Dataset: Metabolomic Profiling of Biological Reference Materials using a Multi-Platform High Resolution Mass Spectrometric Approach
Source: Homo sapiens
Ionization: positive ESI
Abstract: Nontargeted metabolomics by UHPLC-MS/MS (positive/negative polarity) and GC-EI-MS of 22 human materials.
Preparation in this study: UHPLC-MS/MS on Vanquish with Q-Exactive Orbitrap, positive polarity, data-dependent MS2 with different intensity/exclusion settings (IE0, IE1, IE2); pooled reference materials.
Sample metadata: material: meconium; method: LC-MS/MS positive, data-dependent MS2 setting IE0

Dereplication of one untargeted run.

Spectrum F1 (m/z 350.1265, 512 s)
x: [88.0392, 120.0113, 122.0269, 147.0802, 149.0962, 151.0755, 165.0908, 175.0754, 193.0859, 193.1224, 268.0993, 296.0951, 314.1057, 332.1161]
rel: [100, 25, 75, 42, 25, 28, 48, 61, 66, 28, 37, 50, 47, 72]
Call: Assigned ions: 332.1161 C14H22NO6S+, 296.0951 C14H18NO4S+, 193.0859 C11H13O3+, 175.0754 C11H11O2+, 122.0269 C3H8NO2S+, 88.0392 C3H6NO2+. Composition C14H24NO7S+; not identified further. Confidence 0.97.

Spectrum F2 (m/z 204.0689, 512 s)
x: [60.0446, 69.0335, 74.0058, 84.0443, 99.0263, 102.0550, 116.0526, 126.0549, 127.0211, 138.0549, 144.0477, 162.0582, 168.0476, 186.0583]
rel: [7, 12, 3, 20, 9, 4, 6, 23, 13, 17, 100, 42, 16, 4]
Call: Peaks explained: 162.0582 C6H12NO2S+, 144.0477 C6H10NOS+, 126.0549 C6H8NO2+, 84.0443 C4H6NO+. Composition C8H14NO3S+; not identified further. Confidence 1.00.

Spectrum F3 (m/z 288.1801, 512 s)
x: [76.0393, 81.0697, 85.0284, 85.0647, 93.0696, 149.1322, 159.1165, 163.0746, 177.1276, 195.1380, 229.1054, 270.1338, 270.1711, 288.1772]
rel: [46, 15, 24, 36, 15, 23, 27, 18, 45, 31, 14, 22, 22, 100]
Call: Fragment formulas: 195.1380 C12H19O2+, 177.1276 C12H17O+, 85.0647 C5H9O+, 76.0393 C2H6NO2+. Level 3: CAR 7:1;O | C14H25NO5 | [M+H]+.

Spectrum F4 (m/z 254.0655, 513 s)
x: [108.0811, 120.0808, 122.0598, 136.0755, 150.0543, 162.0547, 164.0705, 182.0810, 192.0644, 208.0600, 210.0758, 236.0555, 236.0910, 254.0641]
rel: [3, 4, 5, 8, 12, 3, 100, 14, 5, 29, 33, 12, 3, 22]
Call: Assigned ions: 210.0758 C10H12NO4+, 208.0600 C10H10NO4+, 164.0705 C9H10NO2+. C11H12NO6+; most likely C11H11NO6 as [M+H]+. No structure assigned. Confidence 0.71.
Structure candidates for C11H11NO6 [M+H]+, most likely first: 2-[bis(carboxymethyl)amino]benzoic acid, O=C(O)CN(CC(=O)O)c1ccccc1C(=O)O (8%); CCC1(O)C(=O)OCc2c1cc(C(=O)O)[nH]c2=O (6%); 2-[2,3-bis(carboxymethyl)-4-pyridinyl]acetic acid, O=C(O)Cc1ccnc(CC(=O)O)c1CC(=O)O (6%); O=C(O)CC(Nc1ccccc1C(=O)O)C(=O)O (in silico) (3%); something else (77%)

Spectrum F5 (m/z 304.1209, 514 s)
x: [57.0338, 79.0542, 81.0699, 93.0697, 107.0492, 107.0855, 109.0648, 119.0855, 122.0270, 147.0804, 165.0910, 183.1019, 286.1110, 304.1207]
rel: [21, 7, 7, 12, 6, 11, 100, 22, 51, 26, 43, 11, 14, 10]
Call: Main product ions: 165.0910 C10H13O2+, 147.0804 C10H11O+, 122.0270 C3H8NO2S+, 119.0855 C9H11+, 109.0648 C7H9O+, 57.0338 C3H5O+. Composition C13H22NO5S+; not identified further. Confidence 1.00.

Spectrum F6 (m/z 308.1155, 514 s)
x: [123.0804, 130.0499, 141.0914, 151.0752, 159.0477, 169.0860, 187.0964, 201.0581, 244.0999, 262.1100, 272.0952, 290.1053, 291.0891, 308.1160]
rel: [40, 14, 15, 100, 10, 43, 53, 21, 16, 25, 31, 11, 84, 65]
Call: Fragment formulas: 291.0891 C12H19O6S+, 272.0952 C12H18NO4S+, 187.0964 C9H15O4+, 169.0860 C9H13O3+, 151.0752 C9H11O2+, 123.0804 C8H11O+. Composition C12H22NO6S+; not identified further. Confidence 1.00.

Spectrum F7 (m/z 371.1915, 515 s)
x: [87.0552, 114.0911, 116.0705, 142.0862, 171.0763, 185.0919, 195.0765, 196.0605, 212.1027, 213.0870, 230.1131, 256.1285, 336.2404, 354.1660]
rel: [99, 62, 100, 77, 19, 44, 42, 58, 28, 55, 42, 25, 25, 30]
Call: Fragments: 116.0705 C5H10NO2+, 87.0552 C3H7N2O+. C16H27N4O6+; most likely C16H26N4O6 as [M+H]+. No structure assigned. Confidence 0.96.
Structure candidates for C16H26N4O6 [M+H]+, most likely first: CC(=O)NC(C(=O)NC(CC(N)=O)C(=O)N1CCCC1C(=O)O)C(C)C (in silico) (10%); something else (90%)

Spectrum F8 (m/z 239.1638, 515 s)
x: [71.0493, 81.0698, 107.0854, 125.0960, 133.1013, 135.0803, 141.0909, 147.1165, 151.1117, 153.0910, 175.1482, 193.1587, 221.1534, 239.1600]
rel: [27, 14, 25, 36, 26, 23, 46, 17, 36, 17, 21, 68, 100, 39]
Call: Main product ions: 221.1534 C14H21O2+, 193.1587 C13H21O+. C14H23O3+; most likely C14H22O3 as [M+H]+. No structure assigned. Confidence 0.82.

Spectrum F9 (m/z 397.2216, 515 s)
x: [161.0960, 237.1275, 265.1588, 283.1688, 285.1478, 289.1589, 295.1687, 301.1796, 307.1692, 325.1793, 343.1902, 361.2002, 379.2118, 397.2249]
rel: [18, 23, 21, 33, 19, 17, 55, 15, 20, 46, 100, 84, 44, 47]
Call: Peaks explained: 361.2002 C21H29O5+, 343.1902 C21H27O4+. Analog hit: 6-beta-Hydroxycortisol | CC12CCC(=O)C=C1C(O)CC1C2C(O)CC2(C)C1CCC2(O)C(=O)CO | [M+H]+ | delta +18.0106 | +H2O. That gives C21H33O7+. Treat the relationship as a lead only.

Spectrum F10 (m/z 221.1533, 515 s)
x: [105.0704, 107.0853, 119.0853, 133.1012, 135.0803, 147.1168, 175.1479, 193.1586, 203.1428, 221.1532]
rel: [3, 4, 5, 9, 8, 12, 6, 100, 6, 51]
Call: Assigned ions: 193.1586 C13H21O+, 147.1168 C11H15+, 133.1012 C10H13+. Composition C14H21O2+; not identified further. Confidence 1.00. Co-elutes with F8, which gives this ion as a fragment: possibly formed in the source.

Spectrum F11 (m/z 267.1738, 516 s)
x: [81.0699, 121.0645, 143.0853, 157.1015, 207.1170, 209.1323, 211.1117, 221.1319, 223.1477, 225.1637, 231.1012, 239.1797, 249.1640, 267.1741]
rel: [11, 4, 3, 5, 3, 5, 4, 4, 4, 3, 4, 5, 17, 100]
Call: Composition C19H23O+; not identified further. Confidence 0.99.

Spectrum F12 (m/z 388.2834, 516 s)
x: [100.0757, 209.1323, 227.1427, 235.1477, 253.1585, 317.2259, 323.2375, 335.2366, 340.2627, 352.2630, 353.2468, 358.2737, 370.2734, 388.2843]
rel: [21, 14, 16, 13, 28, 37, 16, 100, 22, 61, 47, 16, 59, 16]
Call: Peaks explained: 370.2734 C24H36NO2+, 353.2468 C24H33O2+, 352.2630 C24H34NO+, 335.2366 C24H31O+. Composition C24H38NO3+; not identified further. Likely class: Steroids and steroid derivatives. Confidence 1.00.

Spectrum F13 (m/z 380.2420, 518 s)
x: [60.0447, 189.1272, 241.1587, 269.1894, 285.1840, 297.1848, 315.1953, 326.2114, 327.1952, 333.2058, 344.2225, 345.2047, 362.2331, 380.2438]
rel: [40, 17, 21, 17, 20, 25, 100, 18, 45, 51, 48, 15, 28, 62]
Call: Assigned ions: 362.2331 C21H32NO4+, 344.2225 C21H30NO3+, 333.2058 C20H29O4+, 327.1952 C21H27O3+, 315.1953 C20H27O3+, 60.0447 C2H6NO+. Composition C21H34NO5+; not identified further. Confidence 1.00.

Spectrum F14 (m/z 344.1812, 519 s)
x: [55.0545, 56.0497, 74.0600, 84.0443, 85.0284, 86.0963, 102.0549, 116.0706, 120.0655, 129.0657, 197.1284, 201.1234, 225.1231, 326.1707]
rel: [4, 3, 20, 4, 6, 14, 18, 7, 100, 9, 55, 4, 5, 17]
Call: Peaks explained: 197.1284 C10H17N2O2+, 120.0655 C4H10NO3+. Composition C15H26N3O6+; not identified further. Confidence 1.00.

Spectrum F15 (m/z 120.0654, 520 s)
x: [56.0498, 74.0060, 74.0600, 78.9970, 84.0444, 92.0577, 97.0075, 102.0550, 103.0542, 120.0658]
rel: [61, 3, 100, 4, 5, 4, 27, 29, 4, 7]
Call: Fragment formulas: 102.0550 C4H8NO2+, 84.0444 C4H6NO+, 74.0600 C3H8NO+, 56.0498 C3H6N+. Composition C4H10NO3+; not identified further. Confidence 1.00. May be an in-source fragment of F14.

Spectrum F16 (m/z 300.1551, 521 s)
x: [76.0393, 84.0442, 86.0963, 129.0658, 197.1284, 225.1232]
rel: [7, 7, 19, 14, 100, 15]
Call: Fragments: 197.1284 C10H17N2O2+, 86.0963 C5H12N+. C13H22N3O5+; most likely C13H21N3O5 as [M+H]+. No structure assigned. Confidence 0.79.

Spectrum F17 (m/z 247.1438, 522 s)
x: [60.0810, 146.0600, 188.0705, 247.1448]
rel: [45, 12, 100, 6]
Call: Fragment formulas: 188.0705 C11H10NO2+, 146.0600 C9H8NO+, 60.0810 C3H10N+. C14H19N2O2, seen as [M]+; assigned to Hypaphorine, C[N+](C)(C)C(Cc1c[nH]c2ccccc12)C(=O)O. Confidence 0.90.
Structure candidates for C14H19N2O2 [M]+, most likely first: Hypaphorine, C[N+](C)(C)C(Cc1c[nH]c2ccccc12)C(=O)O (90%); something else (10%)

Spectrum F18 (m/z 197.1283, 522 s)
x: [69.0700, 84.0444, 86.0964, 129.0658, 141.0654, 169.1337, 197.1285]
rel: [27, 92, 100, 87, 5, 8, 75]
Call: Composition C10H17N2O2+; not identified further. Confidence 0.93.

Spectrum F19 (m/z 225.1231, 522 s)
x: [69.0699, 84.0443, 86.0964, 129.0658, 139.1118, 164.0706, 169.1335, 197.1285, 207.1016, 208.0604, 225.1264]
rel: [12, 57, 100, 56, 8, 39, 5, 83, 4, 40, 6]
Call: Main product ions: 197.1285 C10H17N2O2+, 129.0658 C5H9N2O2+, 86.0964 C5H12N+, 84.0443 C4H6NO+. Composition C11H17N2O3+; not identified further. Confidence 1.00.

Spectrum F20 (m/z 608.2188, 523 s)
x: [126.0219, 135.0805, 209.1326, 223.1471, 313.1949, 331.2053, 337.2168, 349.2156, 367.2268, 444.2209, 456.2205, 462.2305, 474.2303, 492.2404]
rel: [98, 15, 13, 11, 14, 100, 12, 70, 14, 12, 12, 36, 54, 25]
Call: C26H42NO11S2+; most likely C26H41NO11S2 as [M+H]+. No structure assigned. Confidence 0.93.

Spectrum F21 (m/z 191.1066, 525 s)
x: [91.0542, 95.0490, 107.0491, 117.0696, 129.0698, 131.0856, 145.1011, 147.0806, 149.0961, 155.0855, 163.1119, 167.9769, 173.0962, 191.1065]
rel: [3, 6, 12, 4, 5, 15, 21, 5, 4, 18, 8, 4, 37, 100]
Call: Peaks explained: 173.0962 C12H13O+, 145.1011 C11H13+. Composition C12H15O2+; not identified further. Confidence 1.00.

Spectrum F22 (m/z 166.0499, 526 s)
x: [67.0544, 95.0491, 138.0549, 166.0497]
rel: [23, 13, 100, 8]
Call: Peaks explained: 138.0549 C7H8NO2+, 95.0491 C6H7O+, 67.0544 C5H7+. Composition C8H8NO3+; not identified further. Confidence 0.99.

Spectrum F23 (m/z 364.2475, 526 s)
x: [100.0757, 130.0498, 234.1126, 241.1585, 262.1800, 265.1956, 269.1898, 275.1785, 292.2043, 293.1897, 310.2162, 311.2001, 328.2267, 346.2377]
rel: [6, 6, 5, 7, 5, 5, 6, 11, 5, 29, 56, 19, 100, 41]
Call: Peaks explained: 346.2377 C21H32NO3+, 328.2267 C21H30NO2+, 310.2162 C21H28NO+, 293.1897 C21H25O+. Composition C21H34NO4+; not identified further. Confidence 0.99.

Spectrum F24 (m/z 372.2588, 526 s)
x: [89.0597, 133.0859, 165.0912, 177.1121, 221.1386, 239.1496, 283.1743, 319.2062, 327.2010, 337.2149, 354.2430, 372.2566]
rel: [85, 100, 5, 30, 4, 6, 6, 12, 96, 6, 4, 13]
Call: Main product ions: 327.2010 C14H31O8+, 133.0859 C6H13O3+, 89.0597 C4H9O2+. C16H38NO8+; most likely C16H34O8 as [M+NH4]+. No structure assigned. Likely class: Organooxygen compounds. Confidence 0.94.
Structure candidates for C16H34O8 [M+NH4]+, most likely first: CCOCCOCCOCCOCCOCCOCCOCCO (20%); something else (80%)

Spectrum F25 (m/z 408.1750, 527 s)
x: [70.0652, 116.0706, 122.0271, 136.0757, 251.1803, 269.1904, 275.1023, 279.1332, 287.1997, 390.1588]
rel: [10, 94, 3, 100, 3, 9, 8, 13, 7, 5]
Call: Fragments: 136.0757 C8H10NO+, 116.0706 C5H10NO2+. C19H26N3O7+; most likely C19H25N3O7 as [M+H]+. No structure assigned. Likely class: Carboxylic acids and derivatives. Confidence 0.95.
Structure candidates for C19H25N3O7 [M+H]+, most likely first: NC(CCC(=O)NC(Cc1ccc(O)cc1)C(=O)N1CCCC1C(=O)O)C(=O)O (in silico) (13%); Tyr-Glu-Pro, NC(Cc1ccc(O)cc1)C(=O)NC(CCC(=O)O)C(=O)N1CCCC1C(=O)O (4%); something else (83%)

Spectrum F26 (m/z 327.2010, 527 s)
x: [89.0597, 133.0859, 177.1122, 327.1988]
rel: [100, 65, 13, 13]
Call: Main product ions: 177.1122 C8H17O4+, 133.0859 C6H13O3+, 89.0597 C4H9O2+. Composition C14H31O8+; not identified further. Confidence 1.00. Co-elutes with F24, which gives this ion as a fragment: possibly formed in the source.

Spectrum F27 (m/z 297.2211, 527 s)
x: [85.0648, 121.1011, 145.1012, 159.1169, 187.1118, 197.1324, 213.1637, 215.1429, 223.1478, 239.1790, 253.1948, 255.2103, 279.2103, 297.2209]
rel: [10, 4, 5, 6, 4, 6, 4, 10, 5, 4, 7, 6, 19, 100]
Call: Peaks explained: 279.2103 C21H27+, 85.0648 C5H9O+. Composition C21H29O+; not identified further. Confidence 1.00.

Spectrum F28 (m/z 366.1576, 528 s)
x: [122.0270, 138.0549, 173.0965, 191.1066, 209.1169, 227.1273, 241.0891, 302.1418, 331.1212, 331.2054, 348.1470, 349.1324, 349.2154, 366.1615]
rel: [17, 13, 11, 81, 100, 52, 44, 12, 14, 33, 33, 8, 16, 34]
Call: Assigned ions: 227.1273 C12H19O4+, 209.1169 C12H17O3+, 191.1066 C12H15O2+. C15H28NO7S+; most likely C15H27NO7S as [M+H]+. No structure assigned. Confidence 0.99.

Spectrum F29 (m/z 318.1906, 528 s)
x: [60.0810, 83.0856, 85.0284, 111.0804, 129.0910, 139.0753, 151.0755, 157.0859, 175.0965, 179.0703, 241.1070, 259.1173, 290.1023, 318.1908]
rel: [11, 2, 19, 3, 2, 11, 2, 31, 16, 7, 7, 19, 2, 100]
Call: Fragment formulas: 259.1173 C12H19O6+, 175.0965 C8H15O4+, 157.0859 C8H13O3+, 85.0284 C4H5O2+. Level 3: CAR 8:1;O2 | C15H27NO6 | [M+H]+.

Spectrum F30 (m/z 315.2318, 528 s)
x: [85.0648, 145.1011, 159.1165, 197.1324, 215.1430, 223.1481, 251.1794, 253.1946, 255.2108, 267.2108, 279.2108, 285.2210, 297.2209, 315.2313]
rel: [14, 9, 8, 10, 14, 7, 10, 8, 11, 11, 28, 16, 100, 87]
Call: Composition C21H31O2+; not identified further. Confidence 1.00.

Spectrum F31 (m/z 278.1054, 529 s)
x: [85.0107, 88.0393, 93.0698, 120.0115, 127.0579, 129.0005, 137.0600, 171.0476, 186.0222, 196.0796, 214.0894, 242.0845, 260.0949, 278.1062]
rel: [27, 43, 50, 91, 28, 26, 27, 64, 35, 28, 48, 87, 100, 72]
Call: Main product ions: 260.0949 C11H18NO4S+, 120.0115 C3H6NO2S+. Best ion formula, uncertain: C11H20NO5S+. Confidence 0.85.

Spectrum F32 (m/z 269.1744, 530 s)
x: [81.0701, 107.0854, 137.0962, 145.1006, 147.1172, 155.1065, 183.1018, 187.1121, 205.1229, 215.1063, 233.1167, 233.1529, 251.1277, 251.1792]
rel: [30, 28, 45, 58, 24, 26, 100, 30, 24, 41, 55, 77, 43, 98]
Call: Composition C15H25O4+; not identified further. Confidence 0.98.

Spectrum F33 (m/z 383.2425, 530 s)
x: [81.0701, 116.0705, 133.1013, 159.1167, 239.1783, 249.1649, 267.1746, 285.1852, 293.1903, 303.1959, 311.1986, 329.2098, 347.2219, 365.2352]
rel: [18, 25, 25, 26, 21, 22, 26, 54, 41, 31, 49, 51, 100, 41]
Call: Fragments: 347.2219 C21H31O4+, 329.2098 C21H29O3+, 303.1959 C19H27O3+, 293.1903 C21H25O+, 285.1852 C19H25O2+, 159.1167 C12H15+. Formula only (level 4): ion C21H35O6+; adduct uncertain.
